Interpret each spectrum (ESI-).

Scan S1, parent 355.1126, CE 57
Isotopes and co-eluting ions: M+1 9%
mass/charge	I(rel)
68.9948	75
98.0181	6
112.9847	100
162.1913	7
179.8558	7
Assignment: C13H18F3N2O6-; most likely C11H18N2O4 as [M+CF3COO]-. No structure assigned. Likely class: Carboxylic acids and derivatives. This ion alone may not settle the call. Confidence 0.93. Eluted at 96 s.
Peak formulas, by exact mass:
m/z 112.9847 C2F3O2-
m/z 68.9948 CF3-

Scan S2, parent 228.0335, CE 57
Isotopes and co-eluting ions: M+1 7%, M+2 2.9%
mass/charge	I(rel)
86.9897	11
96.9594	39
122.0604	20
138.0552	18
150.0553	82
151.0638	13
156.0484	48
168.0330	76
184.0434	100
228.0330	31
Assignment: C9H10NO4S-; most likely C9H11NO4S as [M-H]-. No structure assigned. Confidence 0.74. Eluted at 96 s.
Peak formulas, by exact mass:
m/z 228.0330 C9H10NO4S- (precursor)
m/z 184.0434 C8H10NO2S- (CO2 lost)
m/z 156.0484 C7H10NOS- (C2O3 lost)
m/z 150.0553 C8H8NO2- (CH2O2S lost)
m/z 138.0552 C7H8NO2- (C2H2O2S lost)
m/z 122.0604 C7H8NO- (C2H2O3S lost)
m/z 96.9594 HO4S- (C9H9N lost)
m/z 86.9897 C3H3OS- (C6H7NO3 lost)

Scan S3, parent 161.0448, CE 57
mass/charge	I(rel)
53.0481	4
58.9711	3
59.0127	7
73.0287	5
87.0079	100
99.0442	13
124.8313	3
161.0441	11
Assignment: Ion formula C6H9O5-; adduct and structure open. Confidence 1.00. Eluted at 96 s.
Peak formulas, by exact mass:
m/z 161.0441 C6H9O5- (precursor)
m/z 99.0442 C5H7O2- (CH2O3 lost)
m/z 87.0079 C3H3O3- (C3H6O2 lost)
m/z 73.0287 C3H5O2- (C3H4O3 lost)
m/z 59.0127 C2H3O2- (C4H6O3 lost)

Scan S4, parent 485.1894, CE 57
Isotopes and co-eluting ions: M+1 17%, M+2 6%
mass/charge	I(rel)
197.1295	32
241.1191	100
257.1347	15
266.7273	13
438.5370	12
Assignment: Not annotated. Eluted at 98 s.

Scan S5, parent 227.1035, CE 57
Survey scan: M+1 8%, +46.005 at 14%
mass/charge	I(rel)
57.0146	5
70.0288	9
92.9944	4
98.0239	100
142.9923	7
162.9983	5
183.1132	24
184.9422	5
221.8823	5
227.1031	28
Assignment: Ion formula C10H15N2O4-; adduct and structure open. Confidence 1.00. Eluted at 98 s.
Peak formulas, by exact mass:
m/z 227.1031 C10H15N2O4- (precursor)
m/z 183.1132 C9H15N2O2- (CO2 lost)
m/z 98.0239 C4H4NO2- (C6H11NO2 lost)
m/z 70.0288 C3H4NO- (C7H11NO3 lost)

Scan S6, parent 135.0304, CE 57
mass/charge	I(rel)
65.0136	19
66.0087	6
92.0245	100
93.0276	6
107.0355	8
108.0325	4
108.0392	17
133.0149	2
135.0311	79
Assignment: Ion formula C5H3N4O-; adduct and structure open. Confidence 1.00. Eluted at 99 s.
Peak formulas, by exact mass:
m/z 135.0311 C5H3N4O- (precursor)
m/z 107.0355 C4H3N4- (CO lost)
m/z 92.0245 C4H2N3- (HNCO lost)
m/z 65.0136 C3HN2- (C2H2N2O lost)

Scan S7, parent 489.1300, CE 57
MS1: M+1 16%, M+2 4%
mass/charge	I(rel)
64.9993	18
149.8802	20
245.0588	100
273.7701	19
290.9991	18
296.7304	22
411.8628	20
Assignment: No annotation. Eluted at 101 s.

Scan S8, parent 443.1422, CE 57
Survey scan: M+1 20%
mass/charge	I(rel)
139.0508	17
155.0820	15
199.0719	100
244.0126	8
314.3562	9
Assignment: Unassigned. Eluted at 102 s.

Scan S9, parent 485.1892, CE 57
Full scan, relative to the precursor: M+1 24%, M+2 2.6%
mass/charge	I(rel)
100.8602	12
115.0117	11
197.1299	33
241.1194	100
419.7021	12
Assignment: No annotation. Eluted at 103 s.

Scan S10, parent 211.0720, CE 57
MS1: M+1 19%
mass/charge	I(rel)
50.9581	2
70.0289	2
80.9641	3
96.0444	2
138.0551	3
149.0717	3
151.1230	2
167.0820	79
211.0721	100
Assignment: Ion formula C9H11N2O4-; adduct and structure open. Confidence 1.00. Eluted at 103 s.
Peak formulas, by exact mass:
m/z 211.0721 C9H11N2O4- (precursor)
m/z 167.0820 C8H11N2O2- (CO2 lost)

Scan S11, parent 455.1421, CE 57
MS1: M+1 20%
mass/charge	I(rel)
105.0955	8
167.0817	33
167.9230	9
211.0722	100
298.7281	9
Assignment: No confident match or formula. Eluted at 103 s.

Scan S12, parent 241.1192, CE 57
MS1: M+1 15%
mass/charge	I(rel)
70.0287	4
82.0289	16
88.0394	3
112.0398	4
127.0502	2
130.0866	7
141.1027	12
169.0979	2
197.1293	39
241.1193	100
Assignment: C11H17N2O4-; most likely C11H18N2O4 as [M-H]-. No structure assigned. Likely class: Carboxylic acids and derivatives. Confidence 0.98. Eluted at 104 s.
Peak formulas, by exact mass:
m/z 241.1193 C11H17N2O4- (precursor)
m/z 197.1293 C10H17N2O2- (CO2 lost)
m/z 169.0979 C8H13N2O2- (C3H4O2 lost)
m/z 141.1027 C7H13N2O- (C4H4O3 lost)
m/z 130.0866 C6H12NO2- (C5H5NO2 lost)
m/z 127.0502 C5H7N2O2- (C6H10O2 lost)
m/z 112.0398 C5H6NO2- (C6H11NO2 lost)
m/z 88.0394 C3H6NO2- (C8H11NO2 lost)
m/z 82.0289 C4H4NO- (C7H13NO3 lost)
m/z 70.0287 C3H4NO- (C8H13NO3 lost)
Structure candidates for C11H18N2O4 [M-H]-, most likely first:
Pyroglutamylleucine, CC(C)CC(NC(=O)C1CCC(=O)N1)C(=O)O, p=41%
PyroglutamylIsoleucine, CCC(C)C(NC(=O)C1CCC(=O)N1)C(=O)O, p=28%
2-[(5-oxopyrrolidine-2-carbonyl)amino]hexanoic acid, CCCCC(NC(=O)C1CCC(=O)N1)C(=O)O, p=5%
not listed, p=26%

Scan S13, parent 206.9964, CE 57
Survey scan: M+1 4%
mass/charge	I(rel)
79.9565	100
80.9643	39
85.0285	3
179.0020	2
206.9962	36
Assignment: C6H7O6S-; most likely C6H8O6S as [M-H]-. No structure assigned. Confidence 0.99. Eluted at 104 s.
Peak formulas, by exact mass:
m/z 206.9962 C6H7O6S- (precursor)
m/z 80.9643 HO3S- (C6H6O3 lost)
Structure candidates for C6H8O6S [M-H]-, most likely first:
furaneol sulfate, CC1=C(OS(=O)(=O)O)C(=O)C(C)O1, p=10%
4.5-Dimethyl-3-hydroxy-2,5-dihydrofuran-2-one sulfate, CC1=C(OS(=O)(=O)O)C(=O)OC1C, p=8%
not listed, p=82%

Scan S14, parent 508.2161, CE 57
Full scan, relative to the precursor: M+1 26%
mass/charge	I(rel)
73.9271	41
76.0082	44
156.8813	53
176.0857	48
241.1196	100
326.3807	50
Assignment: Unknown. Eluted at 105 s.

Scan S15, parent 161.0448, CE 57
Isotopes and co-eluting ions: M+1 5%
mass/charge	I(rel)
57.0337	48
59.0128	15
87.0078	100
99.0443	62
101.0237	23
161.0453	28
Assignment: Ion formula C6H9O5-; adduct and structure open. Confidence 1.00. Eluted at 106 s.
Peak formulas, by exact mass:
m/z 161.0453 C6H9O5- (precursor)
m/z 101.0237 C4H5O3- (C2H4O2 lost)
m/z 99.0443 C5H7O2- (CH2O3 lost)
m/z 87.0078 C3H3O3- (C3H6O2 lost)
m/z 59.0128 C2H3O2- (C4H6O3 lost)
m/z 57.0337 C3H5O- (C3H4O4 lost)

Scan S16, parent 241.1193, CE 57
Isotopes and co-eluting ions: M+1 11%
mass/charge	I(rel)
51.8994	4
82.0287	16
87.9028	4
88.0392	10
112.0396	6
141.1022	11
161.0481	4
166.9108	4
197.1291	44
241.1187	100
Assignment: C11H17N2O4-; most likely C11H18N2O4 as [M-H]-. No structure assigned. Likely class: Carboxylic acids and derivatives. Confidence 0.97. Eluted at 109 s.
Peak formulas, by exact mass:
m/z 241.1187 C11H17N2O4- (precursor)
m/z 197.1291 C10H17N2O2- (CO2 lost)
m/z 141.1022 C7H13N2O- (C4H4O3 lost)
m/z 112.0396 C5H6NO2- (C6H11NO2 lost)
m/z 88.0392 C3H6NO2- (C8H11NO2 lost)
m/z 82.0287 C4H4NO- (C7H13NO3 lost)
Structure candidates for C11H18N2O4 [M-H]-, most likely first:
Pyroglutamylleucine, CC(C)CC(NC(=O)C1CCC(=O)N1)C(=O)O, p=28%
PyroglutamylIsoleucine, CCC(C)C(NC(=O)C1CCC(=O)N1)C(=O)O, p=10%
not listed, p=62%

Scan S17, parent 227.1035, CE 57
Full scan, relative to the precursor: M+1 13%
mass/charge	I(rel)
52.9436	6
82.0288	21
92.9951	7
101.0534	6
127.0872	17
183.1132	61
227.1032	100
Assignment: Ion formula C10H15N2O4-; adduct and structure open. Confidence 1.00. Eluted at 110 s.
Peak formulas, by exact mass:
m/z 227.1032 C10H15N2O4- (precursor)
m/z 183.1132 C9H15N2O2- (CO2 lost)
m/z 127.0872 C6H11N2O- (C4H4O3 lost)
m/z 82.0288 C4H4NO- (C6H11NO3 lost)

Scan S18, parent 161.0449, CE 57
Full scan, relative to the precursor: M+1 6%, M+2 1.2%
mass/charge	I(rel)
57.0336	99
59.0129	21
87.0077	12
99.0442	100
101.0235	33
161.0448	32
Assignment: Ion formula C6H9O5-; adduct and structure open. Likely class: Fatty Acyls. Confidence 1.00. Eluted at 110 s.
Peak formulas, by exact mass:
m/z 161.0448 C6H9O5- (precursor)
m/z 101.0235 C4H5O3- (C2H4O2 lost)
m/z 99.0442 C5H7O2- (CH2O3 lost)
m/z 87.0077 C3H3O3- (C3H6O2 lost)
m/z 59.0129 C2H3O2- (C4H6O3 lost)
m/z 57.0336 C3H5O- (C3H4O4 lost)

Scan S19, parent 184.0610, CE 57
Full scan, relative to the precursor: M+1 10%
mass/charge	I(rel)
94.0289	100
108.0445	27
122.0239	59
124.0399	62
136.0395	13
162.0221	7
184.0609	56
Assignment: Ion formula C8H10NO4-; adduct and structure open. Confidence 1.00. Eluted at 110 s.
Peak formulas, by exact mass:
m/z 184.0609 C8H10NO4- (precursor)
m/z 136.0395 C7H6NO2- (CH4O2 lost)
m/z 124.0399 C6H6NO2- (C2H4O2 lost)
m/z 122.0239 C6H4NO2- (C2H6O2 lost)
m/z 108.0445 C6H6NO- (C2H4O3 lost)
m/z 94.0289 C5H4NO- (C3H6O3 lost)

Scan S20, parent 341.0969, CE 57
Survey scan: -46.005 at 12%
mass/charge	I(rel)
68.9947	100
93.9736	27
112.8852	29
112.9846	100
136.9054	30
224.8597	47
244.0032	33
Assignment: Ion formula C12H16F3N2O6-; adduct and structure open. Likely class: Carboxylic acids and derivatives. This ion alone may not settle the call. Confidence 0.94. Eluted at 112 s.
Peak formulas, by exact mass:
m/z 112.9846 C2F3O2-
m/z 68.9947 CF3-

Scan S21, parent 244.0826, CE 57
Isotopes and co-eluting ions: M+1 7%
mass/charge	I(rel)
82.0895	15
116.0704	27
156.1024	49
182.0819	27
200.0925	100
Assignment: C10H14NO6-; most likely C10H15NO6 as [M-H]-. No structure assigned. Likely class: Carboxylic acids and derivatives. Confidence 0.99. Eluted at 113 s.
Peak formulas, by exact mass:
m/z 200.0925 C9H14NO4- (CO2 lost)
m/z 182.0819 C9H12NO3- (CH2O3 lost)
m/z 156.1024 C8H14NO2- (C2O4 lost)
m/z 116.0704 C5H10NO2- (C5H4O4 lost)

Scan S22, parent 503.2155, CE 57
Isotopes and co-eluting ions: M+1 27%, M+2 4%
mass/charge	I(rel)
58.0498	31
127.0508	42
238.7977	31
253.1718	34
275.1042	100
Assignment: No annotation. Eluted at 113 s.

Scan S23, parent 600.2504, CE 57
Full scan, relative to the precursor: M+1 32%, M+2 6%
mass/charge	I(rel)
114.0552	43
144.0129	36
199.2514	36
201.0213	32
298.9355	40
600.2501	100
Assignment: Unassigned. Eluted at 114 s.

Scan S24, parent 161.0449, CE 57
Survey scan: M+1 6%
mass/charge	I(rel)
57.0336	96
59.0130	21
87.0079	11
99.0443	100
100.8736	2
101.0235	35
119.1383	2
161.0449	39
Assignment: Ion formula C6H9O5-; adduct and structure open. Likely class: Fatty Acyls. Confidence 1.00. Eluted at 115 s.
Peak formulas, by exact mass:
m/z 161.0449 C6H9O5- (precursor)
m/z 101.0235 C4H5O3- (C2H4O2 lost)
m/z 99.0443 C5H7O2- (CH2O3 lost)
m/z 87.0079 C3H3O3- (C3H6O2 lost)
m/z 59.0130 C2H3O2- (C4H6O3 lost)
m/z 57.0336 C3H5O- (C3H4O4 lost)

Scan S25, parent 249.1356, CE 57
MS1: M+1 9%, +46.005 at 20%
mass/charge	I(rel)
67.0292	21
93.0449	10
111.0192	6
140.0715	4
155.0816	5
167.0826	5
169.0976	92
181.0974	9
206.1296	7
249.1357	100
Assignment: Ion formula C12H17N4O2-; adduct and structure open. Likely class: Carboxylic acids and derivatives. Confidence 1.00. Eluted at 115 s.
Peak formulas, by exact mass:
m/z 249.1357 C12H17N4O2- (precursor)
m/z 206.1296 C11H16N3O- (HNCO lost)
m/z 181.0974 C9H13N2O2- (C3H4N2 lost)
m/z 169.0976 C8H13N2O2- (C4H4N2 lost)
m/z 167.0826 C8H11N2O2- (C4H6N2 lost)
m/z 155.0816 C7H11N2O2- (C5H6N2 lost)
m/z 140.0715 C7H10NO2- (C5H7N3 lost)
m/z 111.0192 C4H3N2O2- (C8H14N2 lost)
m/z 93.0449 C5H5N2- (C7H12N2O2 lost)
m/z 67.0292 C3H3N2- (C9H14N2O2 lost)

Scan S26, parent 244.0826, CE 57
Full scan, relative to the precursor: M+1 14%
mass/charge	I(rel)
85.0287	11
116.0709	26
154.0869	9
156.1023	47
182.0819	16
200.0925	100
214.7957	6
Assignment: C10H14NO6-; most likely C10H15NO6 as [M-H]-. No structure assigned. Likely class: Carboxylic acids and derivatives. Confidence 0.99. Eluted at 117 s.
Peak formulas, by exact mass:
m/z 200.0925 C9H14NO4- (CO2 lost)
m/z 182.0819 C9H12NO3- (CH2O3 lost)
m/z 156.1023 C8H14NO2- (C2O4 lost)
m/z 154.0869 C8H12NO2- (C2H2O4 lost)
m/z 116.0709 C5H10NO2- (C5H4O4 lost)
m/z 85.0287 C4H5O2- (C6H9NO4 lost)

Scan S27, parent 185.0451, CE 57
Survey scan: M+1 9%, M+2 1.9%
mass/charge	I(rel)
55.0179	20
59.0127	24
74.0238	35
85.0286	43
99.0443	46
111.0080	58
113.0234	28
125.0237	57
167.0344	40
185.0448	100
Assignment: Level 4: C8H9O5-. Eluted at 119 s.
Peak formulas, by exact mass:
m/z 185.0448 C8H9O5- (precursor)
m/z 167.0344 C8H7O4- (H2O lost)
m/z 125.0237 C6H5O3- (C2H4O2 lost)
m/z 113.0234 C5H5O3- (C3H4O2 lost)
m/z 111.0080 C5H3O3- (C3H6O2 lost)
m/z 99.0443 C5H7O2- (C3H2O3 lost)
m/z 85.0286 C4H5O2- (C4H4O3 lost)
m/z 59.0127 C2H3O2- (C6H6O3 lost)
m/z 55.0179 C3H3O- (C5H6O4 lost)

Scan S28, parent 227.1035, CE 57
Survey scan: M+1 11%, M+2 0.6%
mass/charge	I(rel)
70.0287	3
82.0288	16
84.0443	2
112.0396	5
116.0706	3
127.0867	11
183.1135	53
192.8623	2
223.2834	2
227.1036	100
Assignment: Ion formula C10H15N2O4-; adduct and structure open. Likely class: Carboxylic acids and derivatives. Confidence 1.00. Eluted at 119 s.
Peak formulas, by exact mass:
m/z 227.1036 C10H15N2O4- (precursor)
m/z 183.1135 C9H15N2O2- (CO2 lost)
m/z 127.0867 C6H11N2O- (C4H4O3 lost)
m/z 116.0706 C5H10NO2- (C5H5NO2 lost)
m/z 112.0396 C5H6NO2- (C5H9NO2 lost)
m/z 82.0288 C4H4NO- (C6H11NO3 lost)
m/z 70.0287 C3H4NO- (C7H11NO3 lost)

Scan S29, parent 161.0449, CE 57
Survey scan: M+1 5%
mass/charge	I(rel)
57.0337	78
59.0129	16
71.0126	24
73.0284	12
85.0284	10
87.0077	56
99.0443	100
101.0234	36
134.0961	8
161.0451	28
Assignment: Tentative: Meglutol (C6H10O5, [M-H]-), CC(O)(CC(=O)O)CC(=O)O, or a close isomer. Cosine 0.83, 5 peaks. Eluted at 119 s.
Peak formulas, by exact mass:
m/z 161.0451 C6H9O5- (precursor)
m/z 101.0234 C4H5O3- (C2H4O2 lost)
m/z 99.0443 C5H7O2- (CH2O3 lost)
m/z 73.0284 C3H5O2- (C3H4O3 lost)
m/z 59.0129 C2H3O2- (C4H6O3 lost)
m/z 57.0337 C3H5O- (C3H4O4 lost)

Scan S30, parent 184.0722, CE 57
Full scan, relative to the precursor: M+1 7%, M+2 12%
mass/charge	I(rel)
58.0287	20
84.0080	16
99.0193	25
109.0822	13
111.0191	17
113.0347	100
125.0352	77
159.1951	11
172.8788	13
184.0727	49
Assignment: C7H10N3O3-; most likely C7H11N3O3 as [M-H]-. No structure assigned. Likely class: Carboxylic acids and derivatives. Confidence 0.98. Eluted at 120 s.
Peak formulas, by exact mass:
m/z 184.0727 C7H10N3O3- (precursor)
m/z 125.0352 C5H5N2O2- (C2H5NO lost)
m/z 113.0347 C4H5N2O2- (C3H5NO lost)
m/z 111.0191 C4H3N2O2- (C3H7NO lost)
m/z 99.0193 C3H3N2O2- (C4H7NO lost)
m/z 84.0080 C3H2NO2- (C4H8N2O lost)
m/z 58.0287 C2H4NO- (C5H6N2O2 lost)
Structure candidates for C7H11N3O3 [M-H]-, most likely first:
3-[(2S)-3,6-dioxopiperazin-2-yl]propanamide, NC(=O)CCC1NC(=O)CNC1=O (in silico), p=15%
2-(5-methyl-3,6-dioxopiperazin-2-yl)acetamide, CC1NC(=O)C(CC(N)=O)NC1=O, p=3%
not listed, p=82%

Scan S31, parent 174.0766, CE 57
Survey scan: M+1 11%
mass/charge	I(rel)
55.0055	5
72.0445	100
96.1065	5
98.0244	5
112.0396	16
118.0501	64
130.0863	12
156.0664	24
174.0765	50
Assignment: Ion formula C7H12NO4-; adduct and structure open. Likely class: Carboxylic acids and derivatives. Confidence 1.00. Eluted at 121 s.
Peak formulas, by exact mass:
m/z 174.0765 C7H12NO4- (precursor)
m/z 156.0664 C7H10NO3- (H2O lost)
m/z 130.0863 C6H12NO2- (CO2 lost)
m/z 118.0501 C4H8NO3- (C3H4O lost)
m/z 112.0396 C5H6NO2- (C2H6O2 lost)
m/z 98.0244 C4H4NO2- (C3H8O2 lost)
m/z 72.0445 C3H6NO- (C4H6O3 lost)

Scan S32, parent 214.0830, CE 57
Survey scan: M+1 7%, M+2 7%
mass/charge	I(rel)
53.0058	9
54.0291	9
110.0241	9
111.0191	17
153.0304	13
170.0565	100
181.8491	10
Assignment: C8H12N3O4-; most likely C8H13N3O4 as [M-H]-. No structure assigned. Confidence 0.97. Eluted at 122 s.
Peak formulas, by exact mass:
m/z 170.0565 C6H8N3O3- (C2H4O lost)
m/z 153.0304 C6H5N2O3- (C2H7NO lost)
m/z 111.0191 C4H3N2O2- (C4H9NO2 lost)
m/z 110.0241 C5H4NO2- (C3H8N2O2 lost)

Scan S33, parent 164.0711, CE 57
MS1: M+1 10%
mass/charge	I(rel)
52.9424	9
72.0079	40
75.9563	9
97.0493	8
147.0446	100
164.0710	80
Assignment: Ion formula C9H10NO2-; adduct and structure open. Confidence 1.00. Eluted at 123 s.
Peak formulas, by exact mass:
m/z 164.0710 C9H10NO2- (precursor)
m/z 147.0446 C9H7O2- (NH3 lost)
m/z 72.0079 C2H2NO2- (C7H8 lost)

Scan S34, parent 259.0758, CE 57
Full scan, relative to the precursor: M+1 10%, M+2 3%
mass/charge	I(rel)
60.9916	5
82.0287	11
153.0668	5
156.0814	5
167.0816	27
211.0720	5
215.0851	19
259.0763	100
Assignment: Ion formula C10H15N2O4S-; adduct and structure open. Likely class: Carboxylic acids and derivatives. Confidence 1.00. Eluted at 123 s.
Peak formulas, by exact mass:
m/z 259.0763 C10H15N2O4S- (precursor)
m/z 215.0851 C9H15N2O2S- (CO2 lost)
m/z 211.0720 C9H11N2O4- (CH4S lost)
m/z 167.0816 C8H11N2O2- (C2H4O2S lost)
m/z 153.0668 C7H9N2O2- (C3H6O2S lost)
m/z 82.0287 C4H4NO- (C6H11NO3S lost)
m/z 60.9916 CHO3- (C9H14N2OS lost)

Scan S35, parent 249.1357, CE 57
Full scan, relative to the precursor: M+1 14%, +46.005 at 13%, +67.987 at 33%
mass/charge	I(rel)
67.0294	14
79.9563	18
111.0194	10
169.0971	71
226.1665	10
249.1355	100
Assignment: C12H17N4O2-; most likely C12H18N4O2 as [M-H]-. No structure assigned. Confidence 0.97. Eluted at 124 s.
Peak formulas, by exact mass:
m/z 249.1355 C12H17N4O2- (precursor)
m/z 169.0971 C8H13N2O2- (C4H4N2 lost)
m/z 111.0194 C4H3N2O2- (C8H14N2 lost)
m/z 67.0294 C3H3N2- (C9H14N2O2 lost)
Structure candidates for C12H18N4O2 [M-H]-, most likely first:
Cyclo(histidyl-leucyl), CC(C)CC1NC(=O)C(Cc2cnc[nH]2)NC1=O, p=46%
3-tert-butyl-6-(1H-imidazol-5-ylmethyl)piperazine-2,5-dione, CC(C)(C)C1NC(=O)C(Cc2cnc[nH]2)NC1=O, p=8%
3-butyl-6-(1H-imidazol-5-ylmethyl)piperazine-2,5-dione, CCCCC1NC(=O)C(Cc2cnc[nH]2)NC1=O, p=4%
not listed, p=42%

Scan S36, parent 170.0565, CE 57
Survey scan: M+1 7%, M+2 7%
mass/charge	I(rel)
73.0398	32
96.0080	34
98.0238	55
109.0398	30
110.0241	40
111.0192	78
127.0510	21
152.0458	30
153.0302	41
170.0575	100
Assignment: Ion formula C6H8N3O3-; adduct and structure open. Likely class: Carboxylic acids and derivatives. Confidence 1.00. Eluted at 125 s.
Peak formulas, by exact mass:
m/z 170.0575 C6H8N3O3- (precursor)
m/z 153.0302 C6H5N2O3- (NH3 lost)
m/z 152.0458 C6H6N3O2- (H2O lost)
m/z 127.0510 C5H7N2O2- (HNCO lost)
m/z 111.0192 C4H3N2O2- (C2H5NO lost)
m/z 110.0241 C5H4NO2- (CH4N2O lost)
m/z 109.0398 C5H5N2O- (CH3NO2 lost)
m/z 98.0238 C4H4NO2- (C2H4N2O lost)
m/z 96.0080 C4H2NO2- (C2H6N2O lost)
m/z 73.0398 C2H5N2O- (C4H3NO2 lost)

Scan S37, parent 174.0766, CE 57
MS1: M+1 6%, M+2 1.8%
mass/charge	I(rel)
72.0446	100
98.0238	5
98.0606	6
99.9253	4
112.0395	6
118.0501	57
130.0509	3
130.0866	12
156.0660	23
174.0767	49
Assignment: Ion formula C7H12NO4-; adduct and structure open. Confidence 1.00. Eluted at 125 s.
Peak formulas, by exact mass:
m/z 174.0767 C7H12NO4- (precursor)
m/z 156.0660 C7H10NO3- (H2O lost)
m/z 130.0866 C6H12NO2- (CO2 lost)
m/z 118.0501 C4H8NO3- (C3H4O lost)
m/z 112.0395 C5H6NO2- (C2H6O2 lost)
m/z 98.0606 C5H8NO- (C2H4O3 lost)
m/z 98.0238 C4H4NO2- (C3H8O2 lost)
m/z 72.0446 C3H6NO- (C4H6O3 lost)

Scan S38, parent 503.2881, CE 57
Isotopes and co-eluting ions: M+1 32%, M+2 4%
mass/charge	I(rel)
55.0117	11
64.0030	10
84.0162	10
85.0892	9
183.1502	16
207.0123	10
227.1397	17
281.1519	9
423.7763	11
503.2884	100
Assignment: Not annotated. Eluted at 125 s.

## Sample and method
Mass spectrometer: Thermo Q Exactive HF hybrid Orbitrap
Preparation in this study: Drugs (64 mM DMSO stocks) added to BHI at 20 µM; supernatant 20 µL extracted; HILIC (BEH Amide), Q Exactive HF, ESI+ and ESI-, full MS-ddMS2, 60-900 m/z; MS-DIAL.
Run type: medium control
Medium: Brain Heart Infusion
Dose: 20 µM
Material: bacterial growth medium
Sample: sample source: bacterial growth media
Study: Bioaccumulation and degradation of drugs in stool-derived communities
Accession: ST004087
